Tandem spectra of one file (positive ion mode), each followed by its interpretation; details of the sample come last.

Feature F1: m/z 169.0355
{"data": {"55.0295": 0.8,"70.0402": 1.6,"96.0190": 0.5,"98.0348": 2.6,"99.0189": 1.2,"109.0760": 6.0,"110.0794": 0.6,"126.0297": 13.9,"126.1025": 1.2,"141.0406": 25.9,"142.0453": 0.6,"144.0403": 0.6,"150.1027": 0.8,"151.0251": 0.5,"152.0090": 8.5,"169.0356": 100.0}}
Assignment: Assigned ions: 141.0406 C4H5N4O2+, 126.0297 C4H4N3O2+. Level 2: Uric acid | C5H4N4O3 | [M+H]+ | O=c1[nH]c(=O)c2[nH]c(=O)[nH]c2[nH]1. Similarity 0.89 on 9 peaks. Eluted at 0.3 min.

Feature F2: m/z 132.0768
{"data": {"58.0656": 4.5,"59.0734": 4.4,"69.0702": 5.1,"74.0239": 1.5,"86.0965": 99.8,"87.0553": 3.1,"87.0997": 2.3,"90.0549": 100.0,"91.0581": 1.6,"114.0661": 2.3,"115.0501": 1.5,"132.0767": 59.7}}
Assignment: Main product ions: 90.0549 C3H8NO2+, 58.0656 C3H8N+. Creatine, CN(CC(=O)O)C(=N)N; C4H9N3O2, [M+H]+. No standard was run. Class: Carboxylic acids and derivatives. Eluted at 0.3 min.
Ranked candidates for C4H9N3O2 [M+H]+: Creatine, CN(CC(=O)O)C(=N)N 0.96; none of these 0.04

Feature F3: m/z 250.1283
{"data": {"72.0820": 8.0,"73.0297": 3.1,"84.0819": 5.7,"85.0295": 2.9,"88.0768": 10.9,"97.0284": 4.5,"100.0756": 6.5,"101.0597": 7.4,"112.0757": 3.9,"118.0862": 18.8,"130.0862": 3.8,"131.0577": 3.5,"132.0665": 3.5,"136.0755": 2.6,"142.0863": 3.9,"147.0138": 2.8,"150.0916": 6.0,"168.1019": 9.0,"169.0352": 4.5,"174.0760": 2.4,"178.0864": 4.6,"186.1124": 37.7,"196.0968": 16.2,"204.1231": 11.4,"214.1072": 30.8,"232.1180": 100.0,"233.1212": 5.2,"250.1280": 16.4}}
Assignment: Peaks explained: 232.1180 C10H18NO5+, 214.1072 C10H16NO4+, 186.1124 C9H16NO3+, 118.0862 C5H12NO2+. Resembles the [M+H]+ spectrum of a known compound (CC(CO)NC(C=O)C(O)C(O)C(O)CO, m/z 238.1285); the precursor differs by +C. That gives C10H19NO6 ([M+H]+). The scaffold is a hypothesis. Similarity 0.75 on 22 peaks. Eluted at 0.3 min.

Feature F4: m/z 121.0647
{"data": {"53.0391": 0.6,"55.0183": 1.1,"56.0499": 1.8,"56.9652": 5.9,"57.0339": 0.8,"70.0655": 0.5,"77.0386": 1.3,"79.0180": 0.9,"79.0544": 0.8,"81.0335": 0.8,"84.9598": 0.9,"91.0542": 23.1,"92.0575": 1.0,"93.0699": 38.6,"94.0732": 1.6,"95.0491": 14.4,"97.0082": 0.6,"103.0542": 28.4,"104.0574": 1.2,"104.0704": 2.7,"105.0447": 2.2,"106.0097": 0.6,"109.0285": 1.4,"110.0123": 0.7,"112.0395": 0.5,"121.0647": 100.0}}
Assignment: Fragments: 103.0542 C8H7+, 93.0699 C7H9+. The ion is C8H9O+. Eluted at 0.4 min.

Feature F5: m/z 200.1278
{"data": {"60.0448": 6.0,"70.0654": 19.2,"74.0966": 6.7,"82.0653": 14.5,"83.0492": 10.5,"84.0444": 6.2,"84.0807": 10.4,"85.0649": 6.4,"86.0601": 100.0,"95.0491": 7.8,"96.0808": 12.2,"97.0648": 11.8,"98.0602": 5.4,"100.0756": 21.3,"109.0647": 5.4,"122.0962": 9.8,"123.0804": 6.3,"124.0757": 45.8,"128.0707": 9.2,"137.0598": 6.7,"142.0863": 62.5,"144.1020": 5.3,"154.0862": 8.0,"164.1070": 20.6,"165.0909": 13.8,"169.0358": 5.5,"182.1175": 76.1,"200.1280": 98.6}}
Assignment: Peaks explained: 182.1175 C10H16NO2+, 142.0863 C7H12NO2+, 124.0757 C7H10NO+, 86.0601 C4H8NO+. The ion is C10H18NO3+. Eluted at 0.4 min.

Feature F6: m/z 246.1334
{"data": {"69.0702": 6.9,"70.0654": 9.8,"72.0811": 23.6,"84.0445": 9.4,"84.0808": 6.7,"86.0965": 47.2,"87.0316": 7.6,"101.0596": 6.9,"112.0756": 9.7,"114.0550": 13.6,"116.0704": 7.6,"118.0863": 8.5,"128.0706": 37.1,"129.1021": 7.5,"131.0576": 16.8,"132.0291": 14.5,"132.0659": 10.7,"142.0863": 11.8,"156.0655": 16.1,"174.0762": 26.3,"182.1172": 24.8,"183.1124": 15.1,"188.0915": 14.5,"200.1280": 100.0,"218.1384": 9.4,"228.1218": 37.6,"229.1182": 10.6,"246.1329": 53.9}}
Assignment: Fragment formulas: 228.1218 C11H18NO4+, 200.1280 C10H18NO3+, 128.0706 C6H10NO2+, 86.0965 C5H12N+. The ion is C11H20NO5+. Class: Carboxylic acids and derivatives. Eluted at 0.4 min.

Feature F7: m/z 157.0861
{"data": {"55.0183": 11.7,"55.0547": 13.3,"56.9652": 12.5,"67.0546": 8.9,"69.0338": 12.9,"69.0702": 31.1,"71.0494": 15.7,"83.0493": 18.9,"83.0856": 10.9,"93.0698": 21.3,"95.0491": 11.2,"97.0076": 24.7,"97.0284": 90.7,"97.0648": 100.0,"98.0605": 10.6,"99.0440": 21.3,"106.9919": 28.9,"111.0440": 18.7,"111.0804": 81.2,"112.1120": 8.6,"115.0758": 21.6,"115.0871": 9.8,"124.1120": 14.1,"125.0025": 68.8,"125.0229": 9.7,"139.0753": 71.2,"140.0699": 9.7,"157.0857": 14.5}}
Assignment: Main product ions: 139.0753 C8H11O2+, 111.0804 C7H11O+, 97.0648 C6H9O+, 97.0284 C5H5O2+. The ion is C8H13O3+. Eluted at 0.4 min.

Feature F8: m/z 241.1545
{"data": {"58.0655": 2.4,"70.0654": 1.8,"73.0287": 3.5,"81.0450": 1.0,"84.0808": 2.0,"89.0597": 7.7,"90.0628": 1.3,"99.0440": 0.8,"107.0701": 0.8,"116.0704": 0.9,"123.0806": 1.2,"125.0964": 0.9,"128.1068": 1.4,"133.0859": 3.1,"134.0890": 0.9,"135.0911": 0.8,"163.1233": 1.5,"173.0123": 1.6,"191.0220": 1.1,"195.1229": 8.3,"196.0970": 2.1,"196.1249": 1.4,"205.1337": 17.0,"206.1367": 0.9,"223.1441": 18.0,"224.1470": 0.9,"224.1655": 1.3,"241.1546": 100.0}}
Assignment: Fragment formulas: 223.1441 C12H19N2O2+, 205.1337 C12H17N2O+, 196.0970 C10H14NO3+, 84.0808 C5H10N+, 73.0287 C3H5O2+, 58.0655 C3H8N+. The ion is C12H21N2O3+. Eluted at 0.5 min.

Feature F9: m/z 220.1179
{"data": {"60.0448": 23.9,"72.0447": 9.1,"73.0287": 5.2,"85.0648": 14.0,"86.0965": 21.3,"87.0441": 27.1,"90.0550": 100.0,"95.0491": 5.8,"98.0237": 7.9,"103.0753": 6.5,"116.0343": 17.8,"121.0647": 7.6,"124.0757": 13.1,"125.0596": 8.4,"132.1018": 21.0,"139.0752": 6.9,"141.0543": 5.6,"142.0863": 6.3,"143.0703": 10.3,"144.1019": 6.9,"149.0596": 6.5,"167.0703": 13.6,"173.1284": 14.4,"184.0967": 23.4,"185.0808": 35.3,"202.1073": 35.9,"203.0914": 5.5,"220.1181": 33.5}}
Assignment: Main product ions: 202.1073 C9H16NO4+, 185.0808 C9H13O4+, 184.0967 C9H14NO3+, 90.0550 C3H8NO2+, 87.0441 C4H7O2+, 60.0448 C2H6NO+. The ion is C9H18NO5+. Eluted at 0.5 min.

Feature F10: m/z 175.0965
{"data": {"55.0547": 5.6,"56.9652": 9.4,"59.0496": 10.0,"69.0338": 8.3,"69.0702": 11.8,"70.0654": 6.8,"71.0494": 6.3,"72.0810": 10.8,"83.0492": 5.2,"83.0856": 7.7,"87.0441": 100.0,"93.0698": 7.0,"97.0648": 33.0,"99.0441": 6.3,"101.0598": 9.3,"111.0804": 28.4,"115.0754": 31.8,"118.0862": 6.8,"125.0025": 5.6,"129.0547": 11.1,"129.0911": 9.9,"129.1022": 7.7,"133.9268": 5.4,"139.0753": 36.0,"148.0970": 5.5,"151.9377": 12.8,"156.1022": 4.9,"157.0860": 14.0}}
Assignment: Fragment formulas: 139.0753 C8H11O2+, 97.0648 C6H9O+, 87.0441 C4H7O2+. Ion C8H15O4+, likely [M+H]+ of C8H14O4; structure open. Eluted at 0.4 min.

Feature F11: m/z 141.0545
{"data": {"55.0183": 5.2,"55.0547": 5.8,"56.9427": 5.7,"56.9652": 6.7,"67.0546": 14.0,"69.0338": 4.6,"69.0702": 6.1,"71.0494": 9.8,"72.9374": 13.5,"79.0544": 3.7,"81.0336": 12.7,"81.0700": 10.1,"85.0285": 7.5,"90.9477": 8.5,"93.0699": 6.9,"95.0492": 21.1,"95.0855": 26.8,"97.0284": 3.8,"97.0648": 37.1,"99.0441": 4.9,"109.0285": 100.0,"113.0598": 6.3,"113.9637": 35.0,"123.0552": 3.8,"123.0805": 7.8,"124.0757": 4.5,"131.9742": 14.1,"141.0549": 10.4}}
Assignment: Fragment formulas: 109.0285 C6H5O2+, 97.0648 C6H9O+. Ion C7H9O3+, likely [M+H]+ of C7H8O3; structure open. Eluted at 0.5 min.
Ranked candidates for C7H8O3 [M+H]+: 2-Methoxyhydroquinone, COc1cc(O)ccc1O 0.14; 3-Methoxycatechol, COc1cccc(O)c1O 0.05; 4-methoxybenzene-1,3-diol, COc1ccc(O)cc1O 0.05; 2-methoxyresorcinol, COc1c(O)cccc1O 0.04; methyl (2E,4E)-6-oxohexa-2,4-dienoate, COC(=O)C=CC=CC=O 0.04; none of these 0.68

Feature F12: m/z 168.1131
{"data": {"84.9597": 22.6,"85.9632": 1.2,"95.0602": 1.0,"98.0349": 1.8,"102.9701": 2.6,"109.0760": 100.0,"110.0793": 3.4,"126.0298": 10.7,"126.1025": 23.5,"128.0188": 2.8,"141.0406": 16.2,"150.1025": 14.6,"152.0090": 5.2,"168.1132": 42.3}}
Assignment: Peaks explained: 150.1025 C8H12N3+, 126.1025 C6H12N3+, 109.0760 C6H9N2+. Ion C8H14N3O+, likely [M+H]+ of C8H13N3O; structure open. Eluted at 0.3 min.
Ranked candidates for C8H13N3O [M+H]+: N-[2-(1-methylimidazol-4-yl)ethyl]acetamide, CC(=O)NCCc1cn(C)cn1 0.17; CC(=O)N(C)CCc1c[nH]cn1 (in silico) 0.12; N-[2-(2-methyl-1H-imidazol-5-yl)ethyl]acetamide, CC(=O)NCCc1cnc(C)[nH]1 0.09; none of these 0.62

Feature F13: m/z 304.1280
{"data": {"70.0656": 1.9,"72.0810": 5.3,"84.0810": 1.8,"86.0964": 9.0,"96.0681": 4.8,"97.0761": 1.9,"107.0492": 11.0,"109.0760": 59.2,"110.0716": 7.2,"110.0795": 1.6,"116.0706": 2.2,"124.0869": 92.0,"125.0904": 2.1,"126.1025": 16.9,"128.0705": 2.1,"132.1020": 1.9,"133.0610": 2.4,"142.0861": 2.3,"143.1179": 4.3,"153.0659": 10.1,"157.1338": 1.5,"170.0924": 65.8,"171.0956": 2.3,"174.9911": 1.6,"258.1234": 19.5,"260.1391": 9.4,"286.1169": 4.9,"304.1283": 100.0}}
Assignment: Peaks explained: 170.0924 C7H12N3O2+, 124.0869 C6H10N3+, 109.0760 C6H9N2+. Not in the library, but it fragments like a known compound (COc1cc(C=CCNC(Cc2cncn2C)C(=O)O)ccc1O) offset by -28.0313 = -C2H4. So [M+H]+ of C15H17N3O4. The formula is firmer than the structure. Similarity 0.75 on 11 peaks. Eluted at 0.4 min.

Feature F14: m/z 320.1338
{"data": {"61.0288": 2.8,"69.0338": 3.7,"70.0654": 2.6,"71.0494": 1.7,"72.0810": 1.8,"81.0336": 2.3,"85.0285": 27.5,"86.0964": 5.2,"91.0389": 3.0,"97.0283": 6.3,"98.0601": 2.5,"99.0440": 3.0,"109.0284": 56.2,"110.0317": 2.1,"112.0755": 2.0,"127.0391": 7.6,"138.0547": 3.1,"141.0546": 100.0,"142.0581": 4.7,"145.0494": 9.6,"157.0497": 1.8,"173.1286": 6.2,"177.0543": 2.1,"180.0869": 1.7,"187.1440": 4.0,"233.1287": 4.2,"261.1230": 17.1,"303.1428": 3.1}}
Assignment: Fragment formulas: 141.0546 C7H9O3+, 109.0284 C6H5O2+. Ion C13H22NO8+, likely [M+NH4]+ of C13H18O8; structure open. Eluted at 0.4 min.
Ranked candidates for C13H18O8 [M+NH4]+: Methoxybenzenediol + O-Hex, COc1cc(O)ccc1OC1OC(CO)C(O)C(O)C1O 0.26; COc1cc(O)cc(OC2OC(CO)C(O)C(O)C2O)c1 0.13; Tachioside, COc1cc(OC2OC(CO)C(O)C(O)C2O)ccc1O 0.12; COc1ccc(O)c(OC2OC(CO)C(O)C(O)C2O)c1 0.07; COc1c(O)cccc1OC1OC(CO)C(O)C(O)C1O 0.06; none of these 0.36

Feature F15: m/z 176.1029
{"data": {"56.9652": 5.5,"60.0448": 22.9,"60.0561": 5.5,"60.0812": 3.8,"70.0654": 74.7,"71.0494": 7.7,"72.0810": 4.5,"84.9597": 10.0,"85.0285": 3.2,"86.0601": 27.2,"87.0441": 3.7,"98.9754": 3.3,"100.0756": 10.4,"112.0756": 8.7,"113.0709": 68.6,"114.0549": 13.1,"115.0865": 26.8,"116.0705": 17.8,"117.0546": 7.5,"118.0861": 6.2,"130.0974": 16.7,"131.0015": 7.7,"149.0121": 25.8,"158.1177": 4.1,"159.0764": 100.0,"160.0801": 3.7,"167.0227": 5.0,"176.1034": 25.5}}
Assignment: Losses: H3N (ammonia) to 159.0764. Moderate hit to Citrulline, NC(=O)NCCCC(N)C(=O)O; C6H13N3O3 as [M+H]+. The formula is firmer than the structure. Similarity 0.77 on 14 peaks. Eluted at 0.3 min.

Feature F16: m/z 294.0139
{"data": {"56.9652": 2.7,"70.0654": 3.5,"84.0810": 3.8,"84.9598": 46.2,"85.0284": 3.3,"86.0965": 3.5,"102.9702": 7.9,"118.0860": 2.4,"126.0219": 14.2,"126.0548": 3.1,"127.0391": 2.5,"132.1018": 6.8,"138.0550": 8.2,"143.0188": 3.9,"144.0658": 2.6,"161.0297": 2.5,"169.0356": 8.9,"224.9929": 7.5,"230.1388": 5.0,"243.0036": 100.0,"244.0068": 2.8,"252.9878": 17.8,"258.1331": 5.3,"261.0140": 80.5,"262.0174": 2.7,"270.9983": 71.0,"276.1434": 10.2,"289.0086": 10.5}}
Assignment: No confident match or formula. Eluted at 0.3 min.

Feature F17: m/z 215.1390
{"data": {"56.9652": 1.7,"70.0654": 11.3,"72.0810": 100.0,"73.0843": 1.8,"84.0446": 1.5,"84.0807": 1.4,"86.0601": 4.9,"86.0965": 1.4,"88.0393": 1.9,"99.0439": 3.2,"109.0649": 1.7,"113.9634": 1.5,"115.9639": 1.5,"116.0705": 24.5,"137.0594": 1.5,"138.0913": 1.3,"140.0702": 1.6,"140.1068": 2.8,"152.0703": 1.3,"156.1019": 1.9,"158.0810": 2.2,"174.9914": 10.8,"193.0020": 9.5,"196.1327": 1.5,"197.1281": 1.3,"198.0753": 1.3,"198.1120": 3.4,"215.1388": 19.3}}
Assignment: Peaks explained: 116.0705 C5H10NO2+, 72.0810 C4H10N+, 70.0654 C4H8N+. Ion C10H19N2O3+, likely [M+H]+ of C10H18N2O3; structure open. Eluted at 0.4 min.

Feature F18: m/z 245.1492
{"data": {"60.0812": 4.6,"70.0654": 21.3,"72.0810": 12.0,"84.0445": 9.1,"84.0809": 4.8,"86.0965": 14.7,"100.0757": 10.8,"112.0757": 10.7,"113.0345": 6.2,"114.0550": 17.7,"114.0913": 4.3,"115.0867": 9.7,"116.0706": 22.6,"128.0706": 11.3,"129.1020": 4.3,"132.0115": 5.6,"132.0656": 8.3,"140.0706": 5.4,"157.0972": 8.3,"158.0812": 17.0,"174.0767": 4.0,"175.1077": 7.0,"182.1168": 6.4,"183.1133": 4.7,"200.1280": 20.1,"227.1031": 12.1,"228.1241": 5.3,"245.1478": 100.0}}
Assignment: Not annotated. Eluted at 0.4 min.

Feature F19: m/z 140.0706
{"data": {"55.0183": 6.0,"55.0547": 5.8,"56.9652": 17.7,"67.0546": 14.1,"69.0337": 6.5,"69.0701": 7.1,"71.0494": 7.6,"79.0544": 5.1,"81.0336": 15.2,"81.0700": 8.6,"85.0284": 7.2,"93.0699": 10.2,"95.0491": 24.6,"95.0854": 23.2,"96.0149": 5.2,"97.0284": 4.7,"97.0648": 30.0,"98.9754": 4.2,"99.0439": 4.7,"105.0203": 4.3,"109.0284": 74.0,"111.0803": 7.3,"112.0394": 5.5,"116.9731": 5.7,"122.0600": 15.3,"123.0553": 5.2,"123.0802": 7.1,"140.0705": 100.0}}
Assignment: Main product ions: 109.0284 C6H5O2+, 97.0648 C6H9O+. The ion is C7H10NO2+. Eluted at 0.4 min.

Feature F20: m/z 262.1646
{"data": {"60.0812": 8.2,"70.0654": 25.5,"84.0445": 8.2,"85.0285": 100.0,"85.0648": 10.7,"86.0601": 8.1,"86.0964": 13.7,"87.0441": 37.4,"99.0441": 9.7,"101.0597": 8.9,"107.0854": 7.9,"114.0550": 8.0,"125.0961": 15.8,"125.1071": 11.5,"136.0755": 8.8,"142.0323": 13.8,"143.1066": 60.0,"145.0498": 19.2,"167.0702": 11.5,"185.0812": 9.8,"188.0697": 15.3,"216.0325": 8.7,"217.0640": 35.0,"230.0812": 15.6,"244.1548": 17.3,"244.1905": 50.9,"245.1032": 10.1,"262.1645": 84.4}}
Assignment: Assigned ions: 143.1066 C8H15O2+, 87.0441 C4H7O2+, 85.0285 C4H5O2+. CAR 5:0;O, C12H23NO5, [M+H]+; acylcarnitine by its class-specific fragments. Eluted at 0.5 min.

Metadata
Source given for the study: environmental samples
MS platform: Q Exactive
Study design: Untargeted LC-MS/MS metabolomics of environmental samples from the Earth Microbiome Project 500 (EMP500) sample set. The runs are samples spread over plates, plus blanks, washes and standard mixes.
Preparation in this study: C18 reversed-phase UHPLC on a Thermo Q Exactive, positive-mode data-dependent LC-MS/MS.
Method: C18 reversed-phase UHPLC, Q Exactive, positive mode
Study: EMP 500 Metabolomics
